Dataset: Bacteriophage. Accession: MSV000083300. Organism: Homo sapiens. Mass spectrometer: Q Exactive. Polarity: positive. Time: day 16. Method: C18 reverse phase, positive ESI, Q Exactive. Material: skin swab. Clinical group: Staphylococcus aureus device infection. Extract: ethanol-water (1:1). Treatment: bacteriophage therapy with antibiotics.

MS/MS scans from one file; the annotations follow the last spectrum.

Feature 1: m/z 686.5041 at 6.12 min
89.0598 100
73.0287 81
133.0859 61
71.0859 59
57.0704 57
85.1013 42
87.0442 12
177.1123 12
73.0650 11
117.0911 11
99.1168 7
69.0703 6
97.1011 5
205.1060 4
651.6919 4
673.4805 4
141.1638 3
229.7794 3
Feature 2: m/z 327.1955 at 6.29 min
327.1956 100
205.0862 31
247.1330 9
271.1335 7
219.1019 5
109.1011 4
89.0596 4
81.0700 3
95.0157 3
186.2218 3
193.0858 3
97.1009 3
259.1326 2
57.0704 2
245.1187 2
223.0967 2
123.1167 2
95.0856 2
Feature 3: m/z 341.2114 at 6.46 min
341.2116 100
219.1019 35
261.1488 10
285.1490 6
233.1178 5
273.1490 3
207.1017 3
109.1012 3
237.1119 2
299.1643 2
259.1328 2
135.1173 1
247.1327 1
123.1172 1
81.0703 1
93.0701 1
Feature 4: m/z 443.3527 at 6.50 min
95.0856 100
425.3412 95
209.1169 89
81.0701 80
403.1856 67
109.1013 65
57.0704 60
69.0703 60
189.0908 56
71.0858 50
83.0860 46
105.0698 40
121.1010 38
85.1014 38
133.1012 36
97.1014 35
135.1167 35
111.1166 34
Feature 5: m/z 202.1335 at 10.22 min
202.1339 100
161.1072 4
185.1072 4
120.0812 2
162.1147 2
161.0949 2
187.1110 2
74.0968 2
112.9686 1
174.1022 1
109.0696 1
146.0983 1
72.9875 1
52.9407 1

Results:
1 (686.5041): Ion C34H72NO12+, likely [M+NH4]+ of C34H68O12; structure open. Likely class: Carboxylic acids and derivatives.
Chance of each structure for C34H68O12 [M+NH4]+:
  0.17 CCCCCCCCCCCCCOCCOCCOCCOCCOCCOCCOCCOCCOCCOCCC(=O)O
  0.12 CCCCCCCCCCCCCOCCOCCOCCOCCOCCOCCOCCOCCOCCOCCOC=O (in silico)
  0.71 not listed
Fragment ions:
  177.1123 = C8H17O4+
  133.0859 = C6H13O3+
  117.0911 = C6H13O2+
  99.1168 = C7H15+
  97.1011 = C7H13+
  89.0598 = C4H9O2+
  87.0442 = C4H7O2+
  85.1013 = C6H13+
  73.0650 = C4H9O+
  73.0287 = C3H5O2+
  71.0859 = C5H11+
  69.0703 = C5H9+
  57.0704 = C4H9+
2 (327.1955): The ion is C21H27O3+.
Chance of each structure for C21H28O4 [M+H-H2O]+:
  0.18 CCCCc1cc2c(c(O)c1C(=O)O)C1C=C(C)CCC1C(C)(C)O2
  0.11 C=C(C)C1CCC(C)=CC1c1c(O)cc(CCCC)c(C(=O)O)c1O (in silico)
  0.06 C=C(C)C1CCC(C)=CC1c1c(O)cc(CCCCC(=O)O)cc1O
  0.03 CCCCc1cc(O)c2c(c1C(=O)O)OC(C)(C)C1CCC(C)=CC21
  0.62 not listed
Fragment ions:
  327.1956 = C21H27O3+ precursor
  271.1335 = C17H19O3+ loss of C4H8
  259.1326 = C16H19O3+ loss of C5H8
  247.1330 = C15H19O3+ loss of C6H8
  219.1019 = C13H15O3+
  205.0862 = C12H13O3+
  193.0858 = C11H13O3+
  123.1167 = C9H15+
  109.1011 = C8H13+
  97.1009 = C7H13+
  95.0856 = C7H11+
  81.0700 = C6H9+
  57.0704 = C4H9+
3 (341.2114): The ion is C22H29O3+. Likely class: Benzene and substituted derivatives.
Fragment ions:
  341.2116 = C22H29O3+ precursor
  299.1643 = C19H23O3+ loss of C3H6
  285.1490 = C18H21O3+ loss of C4H8
  273.1490 = C17H21O3+ loss of C5H8
  261.1488 = C16H21O3+ loss of C6H8
  259.1328 = C16H19O3+ loss of C6H10
  247.1327 = C15H19O3+ loss of C7H10
  233.1178 = C14H17O3+
  219.1019 = C13H15O3+
  207.1017 = C12H15O3+
  135.1173 = C10H15+
  109.1012 = C8H13+
4 (443.3527): Level 3: related to the [M+H-H2O]+ ion of 22R-hydroxycholesterol (LMST01010086), CC(C)CCC(O)C(C)C1CCC2C3CC=C4CC(O)CCC4(C)C3CCC12C, with +C2H2O2 (+58.0055 Da). Ion formula C29H47O3+. The link is tentative.
Fragment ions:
  425.3412 = C29H45O2+ loss of H2O
  209.1169 = C12H17O3+
  189.0908 = C12H13O2+
  135.1167 = C10H15+
  133.1012 = C10H13+
  121.1010 = C9H13+
  111.1166 = C8H15+
  109.1013 = C8H13+
  105.0698 = C8H9+
  97.1014 = C7H13+
  95.0856 = C7H11+
  83.0860 = C6H11+
  81.0701 = C6H9+
  71.0858 = C5H11+
  69.0703 = C5H9+
  57.0704 = C4H9+
5 (202.1335): Best ion formula, uncertain: C12H16N3+.
Fragment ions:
  202.1339 = C12H16N3+ precursor
  187.1110 = C11H13N3+•
  185.1072 = C12H13N2+ loss of NH3
  174.1022 = C10H12N3+ loss of C2H4
  162.1147 = C10H14N2+•
  161.1072 = C10H13N2+ loss of C2H3N
  161.0949 = C9H11N3+•
  120.0812 = C8H10N+ loss of C4H6N2
  74.0968 = C4H12N+
